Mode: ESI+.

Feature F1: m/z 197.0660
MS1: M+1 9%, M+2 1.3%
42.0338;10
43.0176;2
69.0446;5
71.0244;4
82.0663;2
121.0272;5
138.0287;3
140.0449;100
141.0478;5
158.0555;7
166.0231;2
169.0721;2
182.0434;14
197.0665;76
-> Composition C7H9N4O3+; not identified further. Likely class: Imidazopyrimidines. It comes off at 5.8 min. Collision energy 20.
Peak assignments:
42.0338: C2H4N+
69.0446: C3H5N2+
71.0244: C2H3N2O+
140.0449: C5H6N3O2+ (loss of C2H3NO)
158.0555: C5H8N3O3+ (loss of C2HN)
182.0434: C6H6N4O3+•
197.0665: C7H9N4O3+ (precursor)

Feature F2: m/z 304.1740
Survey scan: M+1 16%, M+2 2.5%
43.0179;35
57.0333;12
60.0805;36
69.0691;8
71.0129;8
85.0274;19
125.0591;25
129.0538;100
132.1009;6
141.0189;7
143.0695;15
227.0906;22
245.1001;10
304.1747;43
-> Composition C14H26NO6+; not identified further. Likely class: Fatty Acyls. It comes off at 5.7 min. Collision energy 20.
Peak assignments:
43.0179: C2H3O+
57.0333: C3H5O+
60.0805: C3H10N+
69.0691: C5H9+
71.0129: C3H3O2+
85.0274: C4H5O2+
125.0591: C7H9O2+
129.0538: C6H9O3+
132.1009: C6H14NO2+
143.0695: C7H11O3+
227.0906: C11H15O5+ (loss of C3H11NO)
245.1001: C11H17O6+ (loss of C3H9N)
304.1747: C14H26NO6+ (precursor)

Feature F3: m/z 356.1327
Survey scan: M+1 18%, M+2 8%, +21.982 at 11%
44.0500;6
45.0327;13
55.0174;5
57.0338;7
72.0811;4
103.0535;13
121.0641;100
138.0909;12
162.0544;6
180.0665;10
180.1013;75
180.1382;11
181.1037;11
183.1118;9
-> Likely formula C16H21NO8 ([M+H]+, ion C16H22NO8+). It comes off at 5.8 min. Collision energy 20.
Peak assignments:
44.0500: C2H6N+
45.0327: C2H5O+
55.0174: C3H3O+
57.0338: C3H5O+
72.0811: C4H10N+
103.0535: C8H7+
121.0641: C8H9O+
138.0909: C8H12NO+
162.0544: C9H8NO2+
180.1013: C10H14NO2+
180.1382: C11H18NO+
Chance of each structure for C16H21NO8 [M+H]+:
0.21 CC(=O)NCCc1ccc(OC2OC(C(=O)O)C(O)C(O)C2O)cc1 (in silico)
0.79 other

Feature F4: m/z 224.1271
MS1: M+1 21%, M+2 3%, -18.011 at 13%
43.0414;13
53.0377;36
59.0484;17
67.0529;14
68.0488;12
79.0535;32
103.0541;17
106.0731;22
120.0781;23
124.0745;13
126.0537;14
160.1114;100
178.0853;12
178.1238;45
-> Composition C12H18NO3+; not identified further. It comes off at 5.8 min. Collision energy 20.
Peak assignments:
53.0377: C4H5+
59.0484: C3H7O+
68.0488: C4H6N+
79.0535: C6H7+
103.0541: C8H7+
124.0745: C7H10NO+
126.0537: C6H8NO2+ (loss of C6H10O)
160.1114: C11H14N+ (loss of CH2O2 + H2O)
178.0853: C10H12NO2+ (loss of C2H6O)

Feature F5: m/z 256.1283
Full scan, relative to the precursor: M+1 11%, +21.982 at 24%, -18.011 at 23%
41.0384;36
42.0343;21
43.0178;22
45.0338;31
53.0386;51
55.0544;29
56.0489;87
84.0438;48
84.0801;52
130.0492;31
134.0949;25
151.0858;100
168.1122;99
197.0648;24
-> Formula only (level 4): C11H17N3O4, [M+H]+. It comes off at 5.8 min. Collision energy 20.
Peak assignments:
41.0384: C3H5+
42.0343: C2H4N+
43.0178: C2H3O+
45.0338: C2H5O+
53.0386: C4H5+
55.0544: C4H7+
56.0489: C3H6N+
84.0438: C4H6NO+
84.0801: C5H10N+
130.0492: C5H8NO3+
151.0858: C8H11N2O+
168.1122: C8H14N3O+ (loss of C3H4O3)

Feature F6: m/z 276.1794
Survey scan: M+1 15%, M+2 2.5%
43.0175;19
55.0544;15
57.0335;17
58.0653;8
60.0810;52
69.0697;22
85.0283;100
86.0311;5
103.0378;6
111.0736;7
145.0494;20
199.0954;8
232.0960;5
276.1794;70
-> [M+H]+ of CAR 6:0;O, C13H25NO5 (rule-based lipid annotation). The places of the oxygens and of any double bond are not determined. It comes off at 5.7 min. Collision energy 20.
Peak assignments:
43.0175: C2H3O+
55.0544: C4H7+
57.0335: C3H5O+
58.0653: C3H8N+
60.0810: C3H10N+
69.0697: C5H9+
85.0283: C4H5O2+
103.0378: C4H7O3+
145.0494: C6H9O4+
199.0954: C10H15O4+ (loss of C3H11NO)
276.1794: C13H26NO5+ (precursor)

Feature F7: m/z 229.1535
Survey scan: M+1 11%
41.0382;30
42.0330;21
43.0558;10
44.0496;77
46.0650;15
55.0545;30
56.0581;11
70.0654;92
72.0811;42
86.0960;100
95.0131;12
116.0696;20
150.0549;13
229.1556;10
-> Likely formula C11H20N2O3 ([M+H]+, ion C11H21N2O3+). Likely class: Carboxylic acids and derivatives. It comes off at 5.6 min. Collision energy 20.
Peak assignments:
41.0382: C3H5+
42.0330: C2H4N+
44.0496: C2H6N+
46.0650: C2H8N+
55.0545: C4H7+
70.0654: C4H8N+
72.0811: C4H10N+
86.0960: C5H12N+
95.0131: C5H3O2+
116.0696: C5H10NO2+
229.1556: C11H21N2O3+ (precursor)
Chance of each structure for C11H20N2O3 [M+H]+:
0.15 Leucylproline, CC(C)CC(N)C(=O)N1CCCC1C(=O)O
0.85 other

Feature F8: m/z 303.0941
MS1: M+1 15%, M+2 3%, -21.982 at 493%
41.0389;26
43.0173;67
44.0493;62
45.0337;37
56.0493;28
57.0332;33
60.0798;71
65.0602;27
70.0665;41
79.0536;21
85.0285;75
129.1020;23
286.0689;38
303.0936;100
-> Likely formula C13H16N2O5 ([M+Na]+, ion C13H16N2NaO5+). Likely class: Carboxylic acids and derivatives. This ion alone may not settle the call. It comes off at 5.6 min. Collision energy 20.
Peak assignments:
41.0389: C3H5+
43.0173: C2H3O+
44.0493: C2H6N+
45.0337: C2H5O+
56.0493: C3H6N+
57.0332: C3H5O+
60.0798: C3H10N+
79.0536: C6H7+
85.0285: C4H5O2+
129.1020: C6H13N2O+
303.0936: C13H16N2NaO5+ (precursor)

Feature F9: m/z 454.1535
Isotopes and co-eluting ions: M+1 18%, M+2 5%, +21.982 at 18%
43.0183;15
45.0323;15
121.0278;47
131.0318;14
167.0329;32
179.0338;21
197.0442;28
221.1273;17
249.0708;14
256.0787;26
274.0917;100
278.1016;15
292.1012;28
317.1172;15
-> Composition C17H28NO13+; not identified further. It comes off at 5.7 min. Collision energy 20.
Peak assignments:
43.0183: C2H3O+
45.0323: C2H5O+
121.0278: C7H5O2+
167.0329: C8H7O4+
179.0338: C9H7O4+
197.0442: C9H9O5+
274.0917: C11H16NO7+
278.1016: C14H16NO5+
292.1012: C11H18NO8+

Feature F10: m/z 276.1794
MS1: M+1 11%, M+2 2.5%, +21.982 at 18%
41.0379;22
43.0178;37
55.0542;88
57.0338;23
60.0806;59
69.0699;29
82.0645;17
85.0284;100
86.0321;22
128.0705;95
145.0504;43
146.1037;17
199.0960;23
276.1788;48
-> [M+H]+ of CAR 6:0;O, C13H25NO5 (rule-based lipid annotation). It comes off at 5.8 min. Collision energy 20.
Peak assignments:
41.0379: C3H5+
43.0178: C2H3O+
55.0542: C4H7+
57.0338: C3H5O+
60.0806: C3H10N+
69.0699: C5H9+
82.0645: C5H8N+
85.0284: C4H5O2+
128.0705: C6H10NO2+
199.0960: C10H15O4+ (loss of C3H11NO)
276.1788: C13H26NO5+ (precursor)

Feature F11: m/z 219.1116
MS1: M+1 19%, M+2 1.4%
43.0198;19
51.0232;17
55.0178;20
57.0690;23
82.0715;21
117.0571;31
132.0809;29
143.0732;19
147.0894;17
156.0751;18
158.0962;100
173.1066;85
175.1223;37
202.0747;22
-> Composition C12H15N2O2+; not identified further. It comes off at 5.6 min. Collision energy 20.
Peak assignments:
51.0232: C4H3+
55.0178: C3H3O+
57.0690: C4H9+
117.0571: C8H7N+•
132.0809: C9H10N+ (loss of C3H5NO2)
143.0732: C10H9N+•
158.0962: C11H12N+ (loss of CH3NO2)
173.1066: C11H13N2+ (loss of CH2O2)
175.1223: C11H15N2+ (loss of CO2)
Chance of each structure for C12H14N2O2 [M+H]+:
0.09 1-Methyltryptophan, Cn1cc(CC(N)C(=O)O)c2ccccc21
0.05 5-Methyl-DL-tryptophan, Cc1ccc2[nH]cc(CC(N)C(=O)O)c2c1
0.04 alpha-Methyl-DL-tryptophan, CC(N)(Cc1c[nH]c2ccccc12)C(=O)O
0.82 other

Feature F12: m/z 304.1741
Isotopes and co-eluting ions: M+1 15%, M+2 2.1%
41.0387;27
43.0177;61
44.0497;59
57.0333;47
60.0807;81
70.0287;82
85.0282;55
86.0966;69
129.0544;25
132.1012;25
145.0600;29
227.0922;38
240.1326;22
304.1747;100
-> Fragments are those of a acylcarnitine. Mass fits CAR 7:1;O2, C14H25NO6, as [M+H]+. It comes off at 5.8 min. Collision energy 20.
Peak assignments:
41.0387: C3H5+
43.0177: C2H3O+
44.0497: C2H6N+
57.0333: C3H5O+
60.0807: C3H10N+
70.0287: C3H4NO+
85.0282: C4H5O2+
86.0966: C5H12N+
129.0544: C6H9O3+
132.1012: C6H14NO2+
304.1747: C14H26NO6+ (precursor)

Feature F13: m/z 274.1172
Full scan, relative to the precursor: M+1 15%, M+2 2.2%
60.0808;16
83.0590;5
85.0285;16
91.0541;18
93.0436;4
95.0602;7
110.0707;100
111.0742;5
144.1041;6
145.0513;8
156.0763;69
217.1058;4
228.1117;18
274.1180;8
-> Level 3: C14H15N3O3 | [M+H]+ | O=C(Cc1ccccc1)NC(Cc1cnc[nH]1)C(=O)O or isomer. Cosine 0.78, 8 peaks. It comes off at 5.6 min. Collision energy 20.
Peak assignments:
91.0541: C7H7+
93.0436: C5H5N2+
95.0602: C5H7N2+
110.0707: C5H8N3+
156.0763: C6H10N3O2+
228.1117: C13H14N3O+ (loss of CH2O2)
274.1180: C14H16N3O3+ (precursor)

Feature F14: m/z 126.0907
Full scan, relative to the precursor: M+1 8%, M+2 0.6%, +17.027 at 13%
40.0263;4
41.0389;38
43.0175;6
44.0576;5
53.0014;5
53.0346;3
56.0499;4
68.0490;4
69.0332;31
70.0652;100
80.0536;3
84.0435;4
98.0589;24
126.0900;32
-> Composition C7H12NO+; not identified further. Possibly formed in the source. It comes off at 5.7 min. Collision energy 20.
Peak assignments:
41.0389: C3H5+ (loss of C4H7NO)
43.0175: C2H3O+ (loss of C5H9N)
53.0014: C3HO+ (loss of C4H11N)
56.0499: C3H6N+ (loss of C4H6O)
69.0332: C4H5O+ (loss of C3H7N)
70.0652: C4H8N+ (loss of C3H4O)
84.0435: C4H6NO+ (loss of C3H6)
98.0589: C5H8NO+ (loss of C2H4)
126.0900: C7H12NO+ (precursor)

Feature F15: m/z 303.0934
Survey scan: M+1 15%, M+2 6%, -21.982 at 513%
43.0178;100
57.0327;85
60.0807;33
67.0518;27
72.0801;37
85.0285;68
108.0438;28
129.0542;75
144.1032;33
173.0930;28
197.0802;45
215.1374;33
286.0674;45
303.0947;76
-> Likely formula C13H16N2O5 ([M+Na]+, ion C13H16N2NaO5+). Likely class: Carboxylic acids and derivatives. This ion alone may not settle the call. It comes off at 5.6 min. Collision energy 20.
Peak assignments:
43.0178: C2H3O+
57.0327: C3H5O+
60.0807: C3H10N+
72.0801: C4H10N+
85.0285: C4H5O2+
108.0438: C6H6NO+
129.0542: C6H9O3+
173.0930: C10H14NaO+
197.0802: C10H13O4+
286.0674: C13H13NNaO5+ (loss of NH3)
303.0947: C13H16N2NaO5+ (precursor)

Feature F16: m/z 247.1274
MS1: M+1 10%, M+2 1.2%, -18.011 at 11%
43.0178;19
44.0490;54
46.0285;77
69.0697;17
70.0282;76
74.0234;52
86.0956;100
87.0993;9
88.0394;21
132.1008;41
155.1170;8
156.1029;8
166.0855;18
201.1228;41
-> Likely formula C10H18N2O5 ([M+H]+, ion C10H19N2O5+). It comes off at 5.6 min. Collision energy 20.
Peak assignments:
43.0178: C2H3O+
44.0490: C2H6N+
46.0285: CH4NO+
69.0697: C5H9+
70.0282: C3H4NO+
74.0234: C2H4NO2+
86.0956: C5H12N+
88.0394: C3H6NO2+
132.1008: C6H14NO2+
155.1170: C8H15N2O+ (loss of C2H4O4)
166.0855: C9H12NO2+ (loss of CH7NO3)
201.1228: C9H17N2O3+ (loss of CH2O2)
Chance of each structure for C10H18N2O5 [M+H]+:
0.35 beta-Aspartylleucine, CC(C)CC(NC(=O)CC(N)C(=O)O)C(=O)O
0.65 other

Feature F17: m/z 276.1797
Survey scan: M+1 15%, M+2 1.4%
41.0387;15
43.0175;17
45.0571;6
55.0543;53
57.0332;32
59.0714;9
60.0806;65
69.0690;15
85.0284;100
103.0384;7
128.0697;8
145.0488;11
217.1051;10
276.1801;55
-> Lipid: CAR 6:0;O (C13H25NO5, [M+H]+). It comes off at 5.7 min. Collision energy 20.
Peak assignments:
41.0387: C3H5+
43.0175: C2H3O+
55.0543: C4H7+
57.0332: C3H5O+
60.0806: C3H10N+
69.0690: C5H9+
85.0284: C4H5O2+
103.0384: C4H7O3+
128.0697: C6H10NO2+
145.0488: C6H9O4+
276.1801: C13H26NO5+ (precursor)

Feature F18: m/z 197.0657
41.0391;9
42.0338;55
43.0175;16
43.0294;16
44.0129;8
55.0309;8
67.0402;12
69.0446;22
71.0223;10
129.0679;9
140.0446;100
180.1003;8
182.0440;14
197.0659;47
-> Likely formula C7H8N4O3 ([M+H]+, ion C7H9N4O3+). Likely class: Imidazopyrimidines. It comes off at 5.7 min. Collision energy 20.
Peak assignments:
41.0391: C3H5+
42.0338: C2H4N+
43.0175: C2H3O+
44.0129: CH2NO+
69.0446: C3H5N2+
140.0446: C5H6N3O2+ (loss of C2H3NO)
197.0659: C7H9N4O3+ (precursor)
Chance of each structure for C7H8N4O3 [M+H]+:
0.48 1,7-dimethyluric acid, Cn1c(=O)[nH]c2[nH]c(=O)n(C)c2c1=O
0.05 1,9-dimethyluric acid, Cn1c(=O)[nH]c2c([nH]c(=O)n2C)c1=O
0.47 other

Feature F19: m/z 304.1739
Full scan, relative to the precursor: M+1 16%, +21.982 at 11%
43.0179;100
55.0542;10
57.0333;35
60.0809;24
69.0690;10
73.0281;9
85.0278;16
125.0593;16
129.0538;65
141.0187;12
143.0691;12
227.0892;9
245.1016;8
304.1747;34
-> Composition C14H26NO6+; not identified further. It comes off at 5.7 min. Collision energy 20.
Peak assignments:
43.0179: C2H3O+
55.0542: C4H7+
57.0333: C3H5O+
60.0809: C3H10N+
69.0690: C5H9+
73.0281: C3H5O2+
85.0278: C4H5O2+
125.0593: C7H9O2+
129.0538: C6H9O3+
143.0691: C7H11O3+
245.1016: C11H17O6+ (loss of C3H9N)
304.1747: C14H26NO6+ (precursor)

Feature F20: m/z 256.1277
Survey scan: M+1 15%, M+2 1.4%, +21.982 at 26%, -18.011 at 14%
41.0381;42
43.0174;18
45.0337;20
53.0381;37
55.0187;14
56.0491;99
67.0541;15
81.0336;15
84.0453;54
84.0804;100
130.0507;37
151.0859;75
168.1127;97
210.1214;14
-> Formula C11H17N3O4 ([M+H]+), rings plus double bonds: 5. No structure assigned. It comes off at 5.8 min. Collision energy 20.
Peak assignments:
41.0381: C3H5+
43.0174: C2H3O+
45.0337: C2H5O+
53.0381: C4H5+
56.0491: C3H6N+
67.0541: C5H7+
81.0336: C5H5O+
84.0804: C5H10N+
151.0859: C8H11N2O+
168.1127: C8H14N3O+ (loss of C3H4O3)

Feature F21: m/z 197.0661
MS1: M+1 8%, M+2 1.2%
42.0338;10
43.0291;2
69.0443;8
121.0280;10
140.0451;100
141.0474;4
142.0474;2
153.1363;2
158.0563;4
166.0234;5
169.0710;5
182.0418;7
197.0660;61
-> Composition C7H9N4O3+; not identified further. Likely class: Imidazopyrimidines. It comes off at 5.8 min. Collision energy 20.
Peak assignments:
42.0338: C2H4N+
69.0443: C3H5N2+
140.0451: C5H6N3O2+ (loss of C2H3NO)
166.0234: C6H4N3O3+ (loss of CH5N)
169.0710: C6H9N4O2+ (loss of CO)
197.0660: C7H9N4O3+ (precursor)

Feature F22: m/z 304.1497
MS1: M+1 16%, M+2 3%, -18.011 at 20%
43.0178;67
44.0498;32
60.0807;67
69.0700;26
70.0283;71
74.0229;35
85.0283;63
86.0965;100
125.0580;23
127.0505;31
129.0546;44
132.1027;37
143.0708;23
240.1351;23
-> Likely formula C12H21N3O6 ([M+H]+, ion C12H22N3O6+). It comes off at 5.8 min. Collision energy 20.
Peak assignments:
43.0178: C2H3O+
44.0498: C2H6N+
60.0807: C3H10N+
69.0700: C5H9+
70.0283: C3H4NO+
74.0229: C2H4NO2+
85.0283: C4H5O2+
86.0965: C5H12N+
125.0580: C5H7N3O+•
127.0505: C5H7N2O2+
129.0546: C6H9O3+

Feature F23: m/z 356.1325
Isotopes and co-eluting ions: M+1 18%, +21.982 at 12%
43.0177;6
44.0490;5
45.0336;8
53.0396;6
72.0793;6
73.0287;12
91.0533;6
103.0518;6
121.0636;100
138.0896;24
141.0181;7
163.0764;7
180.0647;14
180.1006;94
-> Likely formula C16H21NO8 ([M+H]+, ion C16H22NO8+). Likely class: Organooxygen compounds. It comes off at 5.8 min. Collision energy 20.
Peak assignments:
43.0177: C2H3O+
44.0490: C2H6N+
45.0336: C2H5O+
73.0287: C3H5O2+
91.0533: C7H7+
121.0636: C8H9O+
141.0181: C6H5O4+
180.0647: C9H10NO3+
180.1006: C10H14NO2+
Chance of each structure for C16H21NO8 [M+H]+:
0.21 CC(=O)NCCc1ccc(OC2OC(C(=O)O)C(O)C(O)C2O)cc1 (in silico)
0.79 other

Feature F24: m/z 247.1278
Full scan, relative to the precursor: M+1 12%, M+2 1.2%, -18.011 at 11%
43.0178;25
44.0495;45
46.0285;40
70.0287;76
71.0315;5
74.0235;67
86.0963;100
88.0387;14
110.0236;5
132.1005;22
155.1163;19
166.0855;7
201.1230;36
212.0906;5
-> Likely formula C10H18N2O5 ([M+H]+, ion C10H19N2O5+). It comes off at 5.6 min. Collision energy 20.
Peak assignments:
43.0178: C2H3O+
44.0495: C2H6N+
46.0285: CH4NO+
70.0287: C3H4NO+
74.0235: C2H4NO2+
86.0963: C5H12N+
88.0387: C3H6NO2+
110.0236: C5H4NO2+
132.1005: C6H14NO2+
155.1163: C8H15N2O+ (loss of C2H4O4)
166.0855: C9H12NO2+ (loss of CH7NO3)
201.1230: C9H17N2O3+ (loss of CH2O2)
212.0906: C10H14NO4+ (loss of H2O + NH3)
Chance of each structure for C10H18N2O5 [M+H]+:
0.43 beta-Aspartylleucine, CC(C)CC(NC(=O)CC(N)C(=O)O)C(=O)O
0.03 Asp-Ile, CCC(C)C(NC(=O)C(N)CC(=O)O)C(=O)O
0.54 other

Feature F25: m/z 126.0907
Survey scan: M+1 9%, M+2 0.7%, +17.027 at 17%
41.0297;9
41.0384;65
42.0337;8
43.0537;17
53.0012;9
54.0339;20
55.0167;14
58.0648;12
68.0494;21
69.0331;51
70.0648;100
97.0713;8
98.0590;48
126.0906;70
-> Composition C7H12NO+; not identified further. Possibly formed in the source. It comes off at 5.7 min. Collision energy 20.
Peak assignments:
41.0384: C3H5+ (loss of C4H7NO)
42.0337: C2H4N+ (loss of C5H8O)
43.0537: C3H7+ (loss of C4H5NO)
53.0012: C3HO+ (loss of C4H11N)
54.0339: C3H4N+ (loss of C4H8O)
55.0167: C3H3O+ (loss of C4H9N)
58.0648: C3H8N+ (loss of C4H4O)
68.0494: C4H6N+ (loss of C3H6O)
69.0331: C4H5O+ (loss of C3H7N)
70.0648: C4H8N+ (loss of C3H4O)
98.0590: C5H8NO+ (loss of C2H4)
126.0906: C7H12NO+ (precursor)

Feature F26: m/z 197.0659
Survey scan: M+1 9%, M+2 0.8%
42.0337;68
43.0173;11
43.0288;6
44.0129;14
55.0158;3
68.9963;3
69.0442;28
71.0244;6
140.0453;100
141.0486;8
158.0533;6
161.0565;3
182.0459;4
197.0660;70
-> Composition C7H9N4O3+; not identified further. Likely class: Imidazopyrimidines. It comes off at 5.8 min. Collision energy 20.
Peak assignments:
42.0337: C2H4N+
43.0173: C2H3O+
44.0129: CH2NO+
69.0442: C3H5N2+
71.0244: C2H3N2O+
140.0453: C5H6N3O2+ (loss of C2H3NO)
197.0660: C7H9N4O3+ (precursor)

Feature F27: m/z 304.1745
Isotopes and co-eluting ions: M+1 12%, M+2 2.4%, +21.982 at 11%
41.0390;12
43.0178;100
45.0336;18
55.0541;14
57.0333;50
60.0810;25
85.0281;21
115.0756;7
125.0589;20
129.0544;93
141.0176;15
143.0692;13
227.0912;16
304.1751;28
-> Composition C14H26NO6+; not identified further. Likely class: Fatty Acyls. It comes off at 5.7 min. Collision energy 20.
Peak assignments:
41.0390: C3H5+
43.0178: C2H3O+
45.0336: C2H5O+
55.0541: C4H7+
57.0333: C3H5O+
60.0810: C3H10N+
85.0281: C4H5O2+
115.0756: C6H11O2+
125.0589: C7H9O2+
129.0544: C6H9O3+
141.0176: C6H5O4+
143.0692: C7H11O3+
227.0912: C11H15O5+ (loss of C3H11NO)
304.1751: C14H26NO6+ (precursor)

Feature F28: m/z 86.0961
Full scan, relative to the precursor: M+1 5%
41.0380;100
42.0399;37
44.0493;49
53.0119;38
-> Composition C5H12N+; not identified further. It comes off at 5.7 min. Collision energy 20.
Peak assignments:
41.0380: C3H5+ (loss of C2H7N)
44.0493: C2H6N+ (loss of C3H6)
Chance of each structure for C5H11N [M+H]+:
0.26 Piperidine, C1CCNCC1
0.05 3-methylbut-3-en-2-amine, C=C(C)C(C)N
0.04 2-Methylpyrrolidine, CC1CCCN1
0.65 other

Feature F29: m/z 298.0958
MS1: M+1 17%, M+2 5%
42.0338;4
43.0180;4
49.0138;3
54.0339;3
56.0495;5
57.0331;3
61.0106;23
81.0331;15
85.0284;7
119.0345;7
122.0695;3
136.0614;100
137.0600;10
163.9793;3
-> [M+H]+ of C11H15N5O3S. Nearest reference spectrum 5'-methylthioadenosine, CSCC1OC(n2cnc3c(N)ncnc32)C(O)C1O; the fit is partial, so an isomer is as likely. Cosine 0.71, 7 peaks. It comes off at 5.8 min. Collision energy 20.
Peak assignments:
57.0331: C3H5O+
61.0106: C2H5S+
119.0345: C5H3N4+
136.0614: C5H6N5+

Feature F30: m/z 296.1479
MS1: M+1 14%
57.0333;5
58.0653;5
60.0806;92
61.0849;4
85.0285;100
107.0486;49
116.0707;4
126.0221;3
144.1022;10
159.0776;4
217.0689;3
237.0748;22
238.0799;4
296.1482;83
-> Composition C15H22NO5+; not identified further. Likely class: Fatty Acyls. It comes off at 5.7 min. Collision energy 20.
Peak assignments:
57.0333: C3H5O+
58.0653: C3H8N+
60.0806: C3H10N+
85.0285: C4H5O2+
107.0486: C7H7O+
144.1022: C7H14NO2+
237.0748: C12H13O5+ (loss of C3H9N)
296.1482: C15H22NO5+ (precursor)
Chance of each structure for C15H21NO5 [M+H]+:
0.28 4-hydroxyphenylacetoylcarnitine, C[N+](C)(C)CC(CC(=O)[O-])OC(=O)Cc1ccc(O)cc1
0.03 C[N+](C)(C)CC(CC(=O)[O-])OC(=O)Cc1cccc(O)c1 (in silico)
0.69 other

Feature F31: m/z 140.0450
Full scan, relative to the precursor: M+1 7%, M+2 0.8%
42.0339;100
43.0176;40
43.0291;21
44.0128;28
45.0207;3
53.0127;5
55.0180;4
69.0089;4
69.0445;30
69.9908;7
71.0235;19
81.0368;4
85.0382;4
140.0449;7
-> Composition C5H6N3O2+; not identified further. Possibly formed in the source. It comes off at 5.8 min. Collision energy 20.
Peak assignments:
42.0339: C2H4N+ (loss of C3H2N2O2)
43.0176: C2H3O+ (loss of C3H3N3O)
44.0128: CH2NO+ (loss of C4H4N2O)
53.0127: C2HN2+ (loss of C3H5NO2)
55.0180: C3H3O+ (loss of C2H3N3O)
69.0445: C3H5N2+ (loss of C2HNO2)
71.0235: C2H3N2O+ (loss of C3H3NO)
140.0449: C5H6N3O2+ (precursor)

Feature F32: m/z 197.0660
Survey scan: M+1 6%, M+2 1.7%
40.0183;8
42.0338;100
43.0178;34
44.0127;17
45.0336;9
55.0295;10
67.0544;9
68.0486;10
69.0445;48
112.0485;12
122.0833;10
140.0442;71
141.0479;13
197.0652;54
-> Likely formula C7H8N4O3 ([M+H]+, ion C7H9N4O3+). It comes off at 5.7 min. Collision energy 20.
Peak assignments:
40.0183: C2H2N+
42.0338: C2H4N+
43.0178: C2H3O+
44.0127: CH2NO+
45.0336: C2H5O+
55.0295: C2H3N2+
67.0544: C5H7+
68.0486: C4H6N+
69.0445: C3H5N2+
140.0442: C5H6N3O2+ (loss of C2H3NO)
197.0652: C7H9N4O3+ (precursor)
Chance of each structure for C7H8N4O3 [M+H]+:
0.47 1,7-dimethyluric acid, Cn1c(=O)[nH]c2[nH]c(=O)n(C)c2c1=O
0.05 1,9-dimethyluric acid, Cn1c(=O)[nH]c2c([nH]c(=O)n2C)c1=O
0.48 other

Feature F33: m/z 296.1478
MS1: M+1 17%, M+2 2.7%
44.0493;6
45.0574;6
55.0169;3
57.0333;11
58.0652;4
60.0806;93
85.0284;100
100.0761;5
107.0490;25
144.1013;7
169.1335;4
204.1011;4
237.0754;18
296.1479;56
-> Composition C15H22NO5+; not identified further. Likely class: Fatty Acyls. It comes off at 5.7 min. Collision energy 20.
Peak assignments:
44.0493: C2H6N+
57.0333: C3H5O+
58.0652: C3H8N+
60.0806: C3H10N+
85.0284: C4H5O2+
100.0761: C5H10NO+
107.0490: C7H7O+
144.1013: C7H14NO2+
237.0754: C12H13O5+ (loss of C3H9N)
296.1479: C15H22NO5+ (precursor)
Chance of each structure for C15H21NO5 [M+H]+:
0.28 4-hydroxyphenylacetoylcarnitine, C[N+](C)(C)CC(CC(=O)[O-])OC(=O)Cc1ccc(O)cc1
0.03 C[N+](C)(C)CC(CC(=O)[O-])OC(=O)Cc1cccc(O)c1 (in silico)
0.69 other

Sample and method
Organism or sample type: Homo sapiens
Mass spectrometer: Bruker TIMS tof MS
This injection: extract: FASP residue (concentrate); material: urine; chromatography: Reversed phase; Bruker Intensity Solo 1.8 C18-2 (2.1 × 100 mm 1.8 μm 90 Å)
Title: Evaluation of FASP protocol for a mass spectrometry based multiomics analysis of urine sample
